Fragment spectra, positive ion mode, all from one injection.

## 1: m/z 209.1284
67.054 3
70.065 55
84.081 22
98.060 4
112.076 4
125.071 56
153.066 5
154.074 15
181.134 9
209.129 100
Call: Composition C11H17N2O2+; not identified further. Likely class: Carboxylic acids and derivatives. Retention 1.5 min.
Fragment ions: m/z 67.054 C5H7+ (C6H10N2O2 lost); m/z 70.065 C4H8N+ (C7H9NO2 lost); m/z 84.081 C5H10N+ (C6H7NO2 lost); m/z 98.060 C5H8NO+ (C6H9NO lost); m/z 112.076 C6H10NO+ (C5H7NO lost); m/z 125.071 C6H9N2O+ (C5H8O lost); m/z 153.066 C7H9N2O2+ (C4H8 lost); m/z 154.074 C7H10N2O2+•; m/z 181.134 C10H17N2O+ (CO lost); m/z 209.129 precursor

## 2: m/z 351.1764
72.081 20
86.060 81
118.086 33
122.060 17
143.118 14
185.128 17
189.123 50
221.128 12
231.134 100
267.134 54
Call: C14H27N2O8+; most likely C14H26N2O8 as [M+H]+. No structure assigned. Likely class: Carboxylic acids and derivatives. Retention 1.5 min.
Fragment ions: m/z 72.081 C4H10N+; m/z 86.060 C4H8NO+; m/z 118.086 C5H12NO2+; m/z 122.060 C7H8NO+; m/z 143.118 C7H15N2O+; m/z 185.128 C9H17N2O2+ (C5H10O6 lost); m/z 189.123 C8H17N2O3+ (C6H10O5 lost); m/z 221.128 C12H17N2O2+ (C2H10O6 lost); m/z 231.134 C10H19N2O4+ (C4H8O4 lost); m/z 267.134 C13H19N2O4+ (CH8O4 lost)

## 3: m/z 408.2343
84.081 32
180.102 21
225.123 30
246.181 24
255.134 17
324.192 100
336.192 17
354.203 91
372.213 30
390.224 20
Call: C17H34N3O8+; most likely C17H33N3O8 as [M+H]+. No structure assigned. Likely class: Carboxylic acids and derivatives. Retention 1.5 min.
Fragment ions: m/z 84.081 C5H10N+; m/z 180.102 C10H14NO2+; m/z 246.181 C11H24N3O3+ (C6H10O5 lost); m/z 324.192 C16H26N3O4+ (CH8O4 lost); m/z 336.192 C17H26N3O4+ (H8O4 lost); m/z 354.203 C17H28N3O5+ (3 H2O lost); m/z 372.213 C17H30N3O6+ (2 H2O lost); m/z 390.224 C17H32N3O7+ (H2O lost)

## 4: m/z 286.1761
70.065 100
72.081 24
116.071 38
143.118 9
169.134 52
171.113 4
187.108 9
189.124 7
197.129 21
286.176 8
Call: C13H24N3O4+; most likely C13H23N3O4 as [M+H]+. No structure assigned. Retention 1.5 min.
Fragment ions: m/z 70.065 C4H8N+; m/z 72.081 C4H10N+; m/z 116.071 C5H10NO2+ (C8H14N2O2 lost); m/z 143.118 C7H15N2O+ (C6H9NO3 lost); m/z 169.134 C9H17N2O+ (C4H7NO3 lost); m/z 171.113 C8H15N2O2+ (C5H9NO2 lost); m/z 187.108 C8H15N2O3+ (C5H9NO lost); m/z 189.124 C8H17N2O3+ (C5H7NO lost); m/z 197.129 C10H17N2O2+ (C3H7NO2 lost); m/z 286.176 precursor

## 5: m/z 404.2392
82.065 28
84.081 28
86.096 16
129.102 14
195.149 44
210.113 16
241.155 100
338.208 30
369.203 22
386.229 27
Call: Composition C18H34N3O7+; not identified further. Likely class: Carboxylic acids and derivatives. Retention 1.5 min.
Fragment ions: m/z 82.065 C5H8N+; m/z 84.081 C5H10N+; m/z 86.096 C5H12N+; m/z 129.102 C6H13N2O+; m/z 195.149 C11H19N2O+; m/z 210.113 C11H16NO3+ (C7H18N2O4 lost); m/z 241.155 C12H21N2O3+ (C6H13NO4 lost); m/z 338.208 C17H28N3O4+ (CH6O3 lost); m/z 369.203 C18H29N2O6+ (H2O + NH3 lost); m/z 386.229 C18H32N3O6+ (H2O lost)

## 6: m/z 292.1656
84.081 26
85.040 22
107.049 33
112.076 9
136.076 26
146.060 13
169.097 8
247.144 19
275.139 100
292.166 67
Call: Composition C15H22N3O3+; not identified further. Likely class: Carboxylic acids and derivatives. Retention 1.5 min.
Fragment ions: m/z 84.081 C5H10N+; m/z 85.040 C3H5N2O+; m/z 107.049 C7H7O+ (C8H15N3O2 lost); m/z 112.076 C6H10NO+ (C9H12N2O2 lost); m/z 136.076 C8H10NO+ (C7H12N2O2 lost); m/z 146.060 C9H8NO+ (C6H14N2O2 lost); m/z 169.097 C8H13N2O2+ (C7H9NO lost); m/z 247.144 C14H19N2O2+ (CH3NO lost); m/z 275.139 C15H19N2O3+ (NH3 lost); m/z 292.166 precursor

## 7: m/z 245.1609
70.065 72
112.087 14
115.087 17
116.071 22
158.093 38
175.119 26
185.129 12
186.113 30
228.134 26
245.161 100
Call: C10H20N4O3, seen as [M+H]+. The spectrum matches C4:0 N-Acyl Arginine, CCCC(=O)NC(CCCN=C(N)N)C(=O)O (MSI level 2). Retention 1.6 min.
Fragment ions: m/z 70.065 C4H8N+ (C6H13N3O3 lost); m/z 112.087 C5H10N3+ (C5H11NO3 lost); m/z 115.087 C5H11N2O+ (C5H10N2O2 lost); m/z 116.071 C5H10NO2+ (C5H11N3O lost); m/z 158.093 C6H12N3O2+ (piece *C(CCCN=C(N)N)C(=O)O); m/z 175.119 C6H15N4O2+ (piece *NC(CCCN=C(N)N)C(=O)O); m/z 185.129 C9H17N2O2+ (CH4N2O lost); m/z 186.113 C9H16NO3+ (piece *CCCC(NC(=O)CCC)C(=O)O); m/z 228.134 C10H18N3O3+ (NH3 lost); m/z 245.161 precursor

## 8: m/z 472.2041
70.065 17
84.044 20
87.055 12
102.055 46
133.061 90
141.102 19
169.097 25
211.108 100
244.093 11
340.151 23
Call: C19H30N5O9+; most likely C19H29N5O9 as [M+H]+. No structure assigned. Likely class: Carboxylic acids and derivatives. Retention 1.6 min.
Fragment ions: m/z 70.065 C4H8N+; m/z 84.044 C4H6NO+; m/z 87.055 C3H7N2O+; m/z 102.055 C4H8NO2+; m/z 133.061 C4H9N2O3+; m/z 141.102 C7H13N2O+; m/z 169.097 C8H13N2O2+; m/z 211.108 C10H15N2O3+; m/z 244.093 C9H14N3O5+

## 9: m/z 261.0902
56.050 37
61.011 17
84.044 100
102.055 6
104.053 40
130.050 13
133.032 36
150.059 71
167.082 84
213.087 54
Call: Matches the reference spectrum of PyroGlu-Met. Formula C10H16N2O4S, ion [M+H]+, structure CSCCC(NC(=O)C1CCC(=O)N1)C(=O)O. Compound class: Organic acids and derivatives / Carboxylic acids and derivatives. Retention 1.6 min.
Fragment ions: m/z 84.044 C4H6NO+ (piece *C1CCC(=O)N1); m/z 102.055 C4H8NO2+ (C6H9NO2S lost); m/z 104.053 C4H10NS+ (C6H7NO4 lost); m/z 130.050 C5H8NO3+ (C5H9NOS lost); m/z 133.032 C5H9O2S+ (piece *C(CCSC)C(=O)O); m/z 150.059 C5H12NO2S+ (piece *NC(CCSC)C(=O)O); m/z 167.082 C8H11N2O2+ (C2H6O2S lost); m/z 213.087 C9H13N2O4+ (CH4S lost)

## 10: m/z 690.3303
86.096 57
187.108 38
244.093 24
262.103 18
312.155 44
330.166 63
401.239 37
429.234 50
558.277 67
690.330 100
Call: C28H48N7O13+; most likely C28H47N7O13 as [M+H]+. No structure assigned. Retention 1.6 min.
Fragment ions: m/z 86.096 C5H12N+; m/z 187.108 C8H15N2O3+; m/z 244.093 C9H14N3O5+; m/z 262.103 C9H16N3O6+; m/z 312.155 C14H22N3O5+; m/z 330.166 C14H24N3O6+; m/z 401.239 C18H33N4O6+; m/z 429.234 C19H33N4O7+; m/z 558.277 C24H40N5O10+ (C4H8N2O3 lost); m/z 690.330 precursor

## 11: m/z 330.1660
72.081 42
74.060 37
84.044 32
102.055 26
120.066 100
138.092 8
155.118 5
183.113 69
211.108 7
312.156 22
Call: Composition C14H24N3O6+; not identified further. Retention 1.6 min.
Fragment ions: m/z 72.081 C4H10N+; m/z 74.060 C3H8NO+; m/z 84.044 C4H6NO+; m/z 102.055 C4H8NO2+; m/z 120.066 C4H10NO3+; m/z 138.092 C8H12NO+ (C6H12N2O5 lost); m/z 155.118 C8H15N2O+ (C6H9NO5 lost); m/z 183.113 C9H15N2O2+ (C5H9NO4 lost); m/z 211.108 C10H15N2O3+ (C4H9NO3 lost); m/z 312.156 C14H22N3O5+ (H2O lost)

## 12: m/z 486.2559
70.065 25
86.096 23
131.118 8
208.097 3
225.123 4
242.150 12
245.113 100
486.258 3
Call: Composition C21H36N5O8+; not identified further. Retention 1.6 min.
Fragment ions: m/z 70.065 C4H8N+; m/z 86.096 C5H12N+; m/z 131.118 C6H15N2O+; m/z 225.123 C11H17N2O3+; m/z 242.150 C11H20N3O3+; m/z 245.113 C10H17N2O5+; m/z 486.258 precursor

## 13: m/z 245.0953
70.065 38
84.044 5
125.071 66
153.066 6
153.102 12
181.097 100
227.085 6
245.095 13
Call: C10H17N2O3S+; most likely C10H16N2O3S as [M+H]+. No structure assigned. Retention 1.7 min.
Structure candidates for C10H16N2O3S [M+H]+, most likely first: Cyclo(L-Pro-OMet), C[S+]([O-])CCC1NC(=O)C2CCCN2C1=O 0.49; none of these 0.51
Fragment ions: m/z 70.065 C4H8N+ (C6H9NO3S lost); m/z 84.044 C4H6NO+ (C6H11NO2S lost); m/z 125.071 C6H9N2O+ (C4H8O2S lost); m/z 153.066 C7H9N2O2+ (C3H8OS lost); m/z 153.102 C8H13N2O+ (C2H4O2S lost); m/z 181.097 C9H13N2O2+ (CH4OS lost); m/z 227.085 C10H15N2O2S+ (H2O lost); m/z 245.095 precursor

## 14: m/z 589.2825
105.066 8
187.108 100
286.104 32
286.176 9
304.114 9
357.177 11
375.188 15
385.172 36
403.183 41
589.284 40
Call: C24H41N6O11+; most likely C24H40N6O11 as [M+H]+. No structure assigned. Likely class: Carboxylic acids and derivatives. Retention 1.7 min.
Structure candidates for C24H40N6O11 [M+H]+, most likely first: CC(NC(=O)C1CCCN1C(=O)C(NC(=O)C(NC(=O)C(CC(=O)O)NC(=O)C(N)CO)C(C)O)C(C)C)C(=O)O (in silico) 0.11; none of these 0.89
Fragment ions: m/z 105.066 C3H9N2O2+; m/z 187.108 C8H15N2O3+; m/z 286.104 C11H16N3O6+; m/z 286.176 C13H24N3O4+; m/z 304.114 C11H18N3O7+; m/z 357.177 C15H25N4O6+; m/z 375.188 C15H27N4O7+; m/z 385.172 C16H25N4O7+; m/z 589.284 precursor

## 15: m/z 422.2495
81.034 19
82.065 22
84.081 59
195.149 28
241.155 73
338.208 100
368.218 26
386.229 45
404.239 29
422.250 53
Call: C18H36N3O8+; most likely C18H35N3O8 as [M+H]+. No structure assigned. Likely class: Carboxylic acids and derivatives. Retention 1.7 min.
Fragment ions: m/z 81.034 C5H5O+; m/z 82.065 C5H8N+; m/z 84.081 C5H10N+; m/z 195.149 C11H19N2O+; m/z 241.155 C12H21N2O3+ (C6H15NO5 lost); m/z 338.208 C17H28N3O4+ (CH8O4 lost); m/z 368.218 C18H30N3O5+ (3 H2O lost); m/z 386.229 C18H32N3O6+ (2 H2O lost); m/z 404.239 C18H34N3O7+ (H2O lost); m/z 422.250 precursor

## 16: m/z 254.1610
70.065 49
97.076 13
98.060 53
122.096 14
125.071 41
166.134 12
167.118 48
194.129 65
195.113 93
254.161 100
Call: Composition C11H20N5O2+; not identified further. Likely class: Carboxylic acids and derivatives. Retention 1.7 min.
Fragment ions: m/z 70.065 C4H8N+ (C7H12N4O2 lost); m/z 97.076 C5H9N2+ (C6H11N3O2 lost); m/z 98.060 C5H8NO+ (C6H12N4O lost); m/z 122.096 C8H12N+ (C3H8N4O2 lost); m/z 125.071 C6H9N2O+ (C5H11N3O lost); m/z 166.134 C9H16N3+ (C2H4N2O2 lost); m/z 167.118 C9H15N2O+ (C2H5N3O lost); m/z 194.129 C10H16N3O+ (CH4N2O lost); m/z 195.113 C10H15N2O2+ (CH5N3 lost); m/z 254.161 precursor

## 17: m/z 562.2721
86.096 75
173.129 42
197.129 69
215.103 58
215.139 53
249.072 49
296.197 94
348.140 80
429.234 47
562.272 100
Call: C23H40N5O11+; most likely C23H39N5O11 as [M+H]+. No structure assigned. Likely class: Carboxylic acids and derivatives. Retention 1.7 min.
Fragment ions: m/z 86.096 C5H12N+; m/z 173.129 C8H17N2O2+; m/z 197.129 C10H17N2O2+; m/z 215.103 C9H15N2O4+; m/z 215.139 C10H19N2O3+; m/z 249.072 C8H13N2O7+; m/z 296.197 C15H26N3O3+; m/z 348.140 C13H22N3O8+; m/z 429.234 C19H33N4O7+ (C4H7NO4 lost); m/z 562.272 precursor

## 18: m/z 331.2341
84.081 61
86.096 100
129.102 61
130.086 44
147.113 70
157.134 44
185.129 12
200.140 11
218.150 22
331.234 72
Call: Level 3: related to the [M+H]+ ion of isoleucylisoleucyllysine, CCC(C)C(N)C(=O)NC(C(=O)NC(CCCCN)C(=O)O)C(C)CC, with -C3H6 (-42.0470 Da). Ion C15H31N4O4+, neutral C15H30N4O4. The scaffold is a hypothesis. Retention 1.7 min.
Fragment ions: m/z 84.081 C5H10N+; m/z 86.096 C5H12N+; m/z 129.102 C6H13N2O+; m/z 130.086 C6H12NO2+; m/z 147.113 C6H15N2O2+ (C9H16N2O2 lost); m/z 157.134 C8H17N2O+ (C7H14N2O3 lost); m/z 185.129 C9H17N2O2+ (C6H14N2O2 lost); m/z 200.140 C9H18N3O2+ (C6H13NO2 lost); m/z 218.150 C9H20N3O3+ (C6H11NO lost); m/z 331.234 precursor

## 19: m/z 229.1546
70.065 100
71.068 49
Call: Composition C11H21N2O3+; not identified further. Likely class: Carboxylic acids and derivatives. Possibly formed in the source. Retention 1.8 min.
Fragment ions: m/z 70.065 C4H8N+ (C7H13NO3 lost)

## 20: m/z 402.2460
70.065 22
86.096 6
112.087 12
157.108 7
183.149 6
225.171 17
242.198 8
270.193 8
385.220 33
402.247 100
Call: C16H32N7O5+; most likely C16H31N7O5 as [M+H]+. No structure assigned. Likely class: Polypeptides. Retention 1.8 min.
Fragment ions: m/z 70.065 C4H8N+; m/z 86.096 C5H12N+; m/z 112.087 C5H10N3+; m/z 157.108 C6H13N4O+; m/z 183.149 C10H19N2O+; m/z 225.171 C11H21N4O+ (C5H11N3O4 lost); m/z 242.198 C11H24N5O+ (C5H8N2O4 lost); m/z 270.193 C12H24N5O2+ (C4H8N2O3 lost); m/z 385.220 C16H29N6O5+ (NH3 lost); m/z 402.247 precursor

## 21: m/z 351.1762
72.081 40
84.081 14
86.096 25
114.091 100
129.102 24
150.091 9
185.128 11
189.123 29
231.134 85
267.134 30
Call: C14H27N2O8+; most likely C14H26N2O8 as [M+H]+. No structure assigned. Retention 1.9 min.
Structure candidates for C14H26N2O8 [M+H]+, most likely first: CC(NC(=O)C(NC1OC(CO)C(O)C(O)C1O)C(C)C)C(=O)O (in silico) 0.10; none of these 0.90
Fragment ions: m/z 72.081 C4H10N+; m/z 84.081 C5H10N+; m/z 86.096 C5H12N+; m/z 114.091 C6H12NO+; m/z 129.102 C6H13N2O+; m/z 150.091 C9H12NO+; m/z 185.128 C9H17N2O2+ (C5H10O6 lost); m/z 189.123 C8H17N2O3+ (C6H10O5 lost); m/z 231.134 C10H19N2O4+ (C4H8O4 lost); m/z 267.134 C13H19N2O4+ (CH8O4 lost)

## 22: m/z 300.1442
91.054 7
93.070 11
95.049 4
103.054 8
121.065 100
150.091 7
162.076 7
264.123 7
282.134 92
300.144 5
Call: C14H22NO6+; most likely C14H21NO6 as [M+H]+. No structure assigned. Retention 1.9 min.
Structure candidates for C14H21NO6 [M+H]+, most likely first: Oc1ccc(CCNCC2(O)OCC(O)C(O)C2O)cc1 (in silico) 0.06; OCC1OC(O)(CNCCc2ccc(O)cc2)C(O)C1O (in silico) 0.05; none of these 0.89
Fragment ions: m/z 91.054 C7H7+; m/z 93.070 C7H9+; m/z 103.054 C8H7+ (C6H15NO6 lost); m/z 121.065 C8H9O+ (C6H13NO5 lost); m/z 150.091 C9H12NO+ (C5H10O5 lost); m/z 162.076 C6H12NO4+ (C8H10O2 lost); m/z 264.123 C14H18NO4+ (2 H2O lost); m/z 282.134 C14H20NO5+ (H2O lost); m/z 300.144 precursor

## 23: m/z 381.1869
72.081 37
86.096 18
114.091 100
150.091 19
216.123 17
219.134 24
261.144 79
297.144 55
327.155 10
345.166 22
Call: C15H29N2O9+; most likely C15H28N2O9 as [M+H]+. No structure assigned. Retention 1.9 min.
Fragment ions: m/z 72.081 C4H10N+; m/z 86.096 C5H12N+; m/z 114.091 C6H12NO+; m/z 150.091 C9H12NO+; m/z 216.123 C10H18NO4+ (C5H11NO5 lost); m/z 219.134 C9H19N2O4+ (C6H10O5 lost); m/z 261.144 C11H21N2O5+ (C4H8O4 lost); m/z 297.144 C14H21N2O5+ (CH8O4 lost); m/z 327.155 C15H23N2O6+ (3 H2O lost); m/z 345.166 C15H25N2O7+ (2 H2O lost)

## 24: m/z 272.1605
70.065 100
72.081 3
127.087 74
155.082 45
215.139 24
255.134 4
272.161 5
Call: C12H22N3O4+; most likely C12H21N3O4 as [M+H]+. No structure assigned. Likely class: Polypeptides. Retention 1.9 min.
Structure candidates for C12H21N3O4 [M+H]+, most likely first: Gly-Pro-Val, CC(C)C(NC(=O)C1CCCN1C(=O)CN)C(=O)O 0.55; none of these 0.45
Fragment ions: m/z 70.065 C4H8N+; m/z 127.087 C6H11N2O+ (C6H11NO3 lost); m/z 155.082 C7H11N2O2+ (C5H11NO2 lost); m/z 215.139 C10H19N2O3+ (C2H3NO lost); m/z 272.161 precursor

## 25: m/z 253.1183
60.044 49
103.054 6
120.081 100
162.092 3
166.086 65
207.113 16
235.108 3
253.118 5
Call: Level 3: C12H16N2O4 | [M+H]+ | Ser-phe or isomer | NC(CO)C(=O)NC(Cc1ccccc1)C(=O)O. (Organic acids and derivatives / Carboxylic acids and derivatives). Retention 2.0 min.
Fragment ions: m/z 60.044 C2H6NO+ (C10H11NO3 lost); m/z 120.081 C8H10N+ (C4H7NO4 lost); m/z 162.092 C10H12NO+ (C2H5NO3 lost); m/z 166.086 C9H12NO2+ (C3H5NO2 lost); m/z 207.113 C11H15N2O2+ (CH2O2 lost); m/z 235.108 C12H15N2O3+ (H2O lost); m/z 253.118 precursor

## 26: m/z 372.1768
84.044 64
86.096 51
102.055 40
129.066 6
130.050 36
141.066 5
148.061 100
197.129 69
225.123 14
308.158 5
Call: C16H26N3O7+; most likely C16H25N3O7 as [M+H]+. No structure assigned. Likely class: Polypeptides. Retention 2.0 min.
Structure candidates, most likely first: CC(C)CC(NC(=O)C1CCC(=O)N1)C(=O)NC(CCC(=O)O)C(=O)O as [M+H]+ (in silico) 0.15; Glu-Leu-Glu, CC(C)CC(NC(=O)C(N)CCC(=O)O)C(=O)NC(CCC(=O)O)C(=O)O as [M+H-H2O]+ 0.10; none of these 0.75
Fragment ions: m/z 84.044 C4H6NO+; m/z 86.096 C5H12N+; m/z 102.055 C4H8NO2+; m/z 129.066 C5H9N2O2+; m/z 130.050 C5H8NO3+; m/z 141.066 C6H9N2O2+; m/z 148.061 C5H10NO4+; m/z 197.129 C10H17N2O2+ (C6H9NO5 lost); m/z 225.123 C11H17N2O3+ (C5H9NO4 lost)

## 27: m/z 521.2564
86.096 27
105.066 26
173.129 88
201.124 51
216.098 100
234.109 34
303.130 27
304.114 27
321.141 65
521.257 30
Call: C20H37N6O10+; most likely C20H36N6O10 as [M+H]+. No structure assigned. Likely class: Polypeptides. Retention 2.0 min.
Fragment ions: m/z 86.096 C5H12N+; m/z 105.066 C3H9N2O2+; m/z 173.129 C8H17N2O2+; m/z 201.124 C9H17N2O3+; m/z 216.098 C8H14N3O4+; m/z 234.109 C8H16N3O5+; m/z 303.130 C11H19N4O6+; m/z 304.114 C11H18N3O7+; m/z 321.141 C11H21N4O7+; m/z 521.257 precursor

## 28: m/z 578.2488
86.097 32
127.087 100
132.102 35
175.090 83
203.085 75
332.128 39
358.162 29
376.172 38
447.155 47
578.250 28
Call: C23H40N5O10S+; most likely C23H39N5O10S as [M+H]+. No structure assigned. Likely class: Carboxylic acids and derivatives. Retention 2.0 min.
Structure candidates for C23H39N5O10S [M+H]+, most likely first: CCC(C)C(NC(=O)C(CC(=O)O)NC(=O)C(CCC(=O)O)NC(=O)C(CCSC)NC(=O)C(C)N)C(=O)O (in silico) 0.10; none of these 0.90
Fragment ions: m/z 86.097 C5H12N+; m/z 127.087 C6H11N2O+; m/z 132.102 C6H14NO2+; m/z 175.090 C7H15N2OS+; m/z 332.128 C13H22N3O5S+; m/z 358.162 C15H24N3O7+; m/z 578.250 precursor

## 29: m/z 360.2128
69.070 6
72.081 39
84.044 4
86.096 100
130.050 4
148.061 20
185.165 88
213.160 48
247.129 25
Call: C16H30N3O6+; most likely C16H29N3O6 as [M+H]+. No structure assigned. Likely class: Polypeptides. Retention 2.0 min.
Structure candidates for C16H29N3O6 [M+H]+, most likely first: Ile-Val-Glu, CCC(C)C(N)C(=O)NC(C(=O)NC(CCC(=O)O)C(=O)O)C(C)C 0.48; Leu-Val-Glu, CC(C)CC(N)C(=O)NC(C(=O)NC(CCC(=O)O)C(=O)O)C(C)C 0.06; Val-Ile-Glu, CCC(C)C(NC(=O)C(N)C(C)C)C(=O)NC(CCC(=O)O)C(=O)O 0.04; none of these 0.42
Fragment ions: m/z 69.070 C5H9+; m/z 72.081 C4H10N+; m/z 86.096 C5H12N+; m/z 148.061 C5H10NO4+; m/z 185.165 C10H21N2O+ (C6H9NO5 lost); m/z 213.160 C11H21N2O2+ (C5H9NO4 lost); m/z 247.129 C10H19N2O5+ (C6H11NO lost)

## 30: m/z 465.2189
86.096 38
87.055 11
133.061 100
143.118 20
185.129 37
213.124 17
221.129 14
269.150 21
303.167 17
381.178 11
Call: C18H33N4O10+; most likely C18H32N4O10 as [M+H]+. No structure assigned. Likely class: Carboxylic acids and derivatives. Retention 2.0 min.
Fragment ions: m/z 86.096 C5H12N+; m/z 87.055 C3H7N2O+; m/z 133.061 C4H9N2O3+; m/z 143.118 C7H15N2O+; m/z 185.129 C9H17N2O2+; m/z 213.124 C10H17N2O3+; m/z 221.129 C12H17N2O2+; m/z 269.150 C13H21N2O4+ (C5H12N2O6 lost); m/z 303.167 C12H23N4O5+ (C6H10O5 lost)

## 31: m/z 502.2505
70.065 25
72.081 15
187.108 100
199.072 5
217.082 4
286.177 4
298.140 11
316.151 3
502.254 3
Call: C21H36N5O9+; most likely C21H35N5O9 as [M+H]+. No structure assigned. Likely class: Polypeptides. Retention 2.0 min.
Fragment ions: m/z 70.065 C4H8N+; m/z 72.081 C4H10N+; m/z 187.108 C8H15N2O3+; m/z 199.072 C8H11N2O4+; m/z 217.082 C8H13N2O5+; m/z 298.140 C13H20N3O5+; m/z 502.254 precursor

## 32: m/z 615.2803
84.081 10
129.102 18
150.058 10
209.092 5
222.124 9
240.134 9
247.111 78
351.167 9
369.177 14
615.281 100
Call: C26H43N6O9S+; most likely C26H42N6O9S as [M+H]+. No structure assigned. Likely class: Polypeptides. Retention 2.1 min.
Structure candidates for C26H42N6O9S [M+H]+, most likely first: CSCCC(NC(=O)C1CCCN1C(=O)C(CCC(=O)O)NC(=O)C(CCCCN)NC(=O)C1CCC(=O)N1)C(=O)O (in silico) 0.23; none of these 0.77
Fragment ions: m/z 84.081 C5H10N+; m/z 129.102 C6H13N2O+; m/z 150.058 C5H12NO2S+; m/z 209.092 C10H13N2O3+; m/z 222.124 C11H16N3O2+; m/z 240.134 C11H18N3O3+; m/z 351.167 C16H23N4O5+; m/z 369.177 C16H25N4O6+; m/z 615.281 precursor

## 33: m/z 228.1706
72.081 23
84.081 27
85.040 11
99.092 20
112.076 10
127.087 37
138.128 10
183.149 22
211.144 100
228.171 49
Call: Composition C11H22N3O2+; not identified further. Likely class: Carboxylic acids and derivatives. Retention 2.1 min.
Structure candidates for C11H21N3O2 [M+H]+, most likely first: 3-(4-aminobutyl)-6-propan-2-ylpiperazine-2,5-dione, CC(C)C1NC(=O)C(CCCCN)NC1=O (in silico) 0.10; none of these 0.90
Fragment ions: m/z 72.081 C4H10N+ (C7H12N2O2 lost); m/z 84.081 C5H10N+ (C6H12N2O2 lost); m/z 85.040 C3H5N2O+ (C8H17NO lost); m/z 99.092 C5H11N2+ (C6H11NO2 lost); m/z 112.076 C6H10NO+ (C5H12N2O lost); m/z 127.087 C6H11N2O+ (C5H11NO lost); m/z 138.128 C9H16N+ (C2H6N2O2 lost); m/z 183.149 C10H19N2O+ (CH3NO lost); m/z 211.144 C11H19N2O2+ (NH3 lost); m/z 228.171 precursor

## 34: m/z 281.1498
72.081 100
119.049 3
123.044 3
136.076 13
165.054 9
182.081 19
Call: [M+H]+, C14H20N2O4, CC(C)C(N)C(=O)NC(Cc1ccc(O)cc1)C(=O)O, Val-Tyr [level 2]. Belongs to Organic acids and derivatives / Carboxylic acids and derivatives. Retention 2.1 min.
Fragment ions: m/z 72.081 C4H10N+ valine immonium; m/z 119.049 C8H7O+ (C6H14N2O3 lost); m/z 123.044 C7H7O2+ (C7H14N2O2 lost); m/z 136.076 C8H10NO+ tyrosine immonium; m/z 165.054 C9H9O3+ (piece *C(Cc1ccc(O)cc1)C(=O)O); m/z 182.081 C9H12NO3+ (piece *NC(Cc1ccc(O)cc1)C(=O)O)

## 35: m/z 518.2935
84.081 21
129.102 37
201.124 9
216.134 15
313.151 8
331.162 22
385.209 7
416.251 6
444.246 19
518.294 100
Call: C21H40N7O8+; most likely C21H39N7O8 as [M+H]+. No structure assigned. Likely class: Polypeptides. Retention 2.2 min.
Fragment ions: m/z 84.081 C5H10N+; m/z 129.102 C6H13N2O+; m/z 201.124 C9H17N2O3+; m/z 216.134 C9H18N3O3+; m/z 313.151 C13H21N4O5+; m/z 331.162 C13H23N4O6+ (C8H17N3O2 lost); m/z 385.209 C17H29N4O6+ (C4H11N3O2 lost); m/z 416.251 C18H34N5O6+ (C3H6N2O2 lost); m/z 444.246 C19H34N5O7+ (C2H6N2O lost); m/z 518.294 precursor

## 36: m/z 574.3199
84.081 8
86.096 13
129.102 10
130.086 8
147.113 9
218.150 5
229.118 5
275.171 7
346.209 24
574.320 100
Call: C24H44N7O9+; most likely C24H43N7O9 as [M+H]+. No structure assigned. Likely class: Carboxylic acids and derivatives. Retention 2.2 min.
Fragment ions: m/z 84.081 C5H10N+; m/z 86.096 C5H12N+; m/z 129.102 C6H13N2O+; m/z 130.086 C6H12NO2+; m/z 147.113 C6H15N2O2+; m/z 218.150 C9H20N3O3+; m/z 229.118 C10H17N2O4+; m/z 275.171 C11H23N4O4+; m/z 346.209 C14H28N5O5+; m/z 574.320 precursor

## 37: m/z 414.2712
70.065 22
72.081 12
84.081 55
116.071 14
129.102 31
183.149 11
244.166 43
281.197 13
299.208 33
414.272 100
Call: C19H36N5O5+; most likely C19H35N5O5 as [M+H]+. No structure assigned. Retention 2.2 min.
Structure candidates for C19H35N5O5 [M+H]+, most likely first: CC(NC(=O)C(N)CCCCN)C(=O)NC(C(=O)N1CCCC1C(=O)O)C(C)C (in silico) 0.17; none of these 0.83
Fragment ions: m/z 70.065 C4H8N+; m/z 72.081 C4H10N+; m/z 84.081 C5H10N+; m/z 116.071 C5H10NO2+; m/z 129.102 C6H13N2O+; m/z 183.149 C10H19N2O+; m/z 244.166 C11H22N3O3+ (C8H14N2O2 lost); m/z 281.197 C14H25N4O2+ (C5H11NO3 lost); m/z 299.208 C14H27N4O3+ (C5H9NO2 lost); m/z 414.272 precursor

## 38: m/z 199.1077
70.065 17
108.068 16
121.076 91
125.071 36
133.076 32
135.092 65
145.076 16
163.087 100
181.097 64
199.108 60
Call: C9H15N2O3+; most likely C9H14N2O3 as [M+H]+. No structure assigned. Likely class: Diazines. Retention 2.2 min.
Structure candidates for C9H14N2O3 [M+H]+, most likely first: 4-(6-methylpyrazin-2-yl)butane-1,2,3-triol, Cc1cncc(CC(O)C(O)CO)n1 0.16; 2-Methyl-3-(2',3',4'-trihydroxybutyl)pyrazine, Cc1nccnc1CC(O)C(O)CO 0.13; none of these 0.71
Fragment ions: m/z 70.065 C4H8N+ (C5H7NO3 lost); m/z 108.068 C6H8N2+•; m/z 121.076 C7H9N2+ (C2H6O3 lost); m/z 125.071 C6H9N2O+ (C3H6O2 lost); m/z 133.076 C8H9N2+ (CH6O3 lost); m/z 135.092 C8H11N2+ (CH2O2 + H2O lost); m/z 145.076 C9H9N2+ (3 H2O lost); m/z 163.087 C9H11N2O+ (2 H2O lost); m/z 181.097 C9H13N2O2+ (H2O lost); m/z 199.108 precursor

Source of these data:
MS platform: Orbitrap Fusion Lumos
Preparation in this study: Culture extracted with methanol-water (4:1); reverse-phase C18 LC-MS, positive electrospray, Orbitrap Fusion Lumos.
Run type: medium control
Material: culture
Treatment: cholic acid and deoxycholic acid without GR-7
Extract: methanol-water (4:1)
Method: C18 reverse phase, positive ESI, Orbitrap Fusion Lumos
Title: Bile salt hydrolase Inhibitor (GR-7) and Cholic acid (CA)/Deoxycholic Acid (DCA) treated Bifidobacterium Samples
Tags: Bifidobacterium, Bile Acids, GR-7
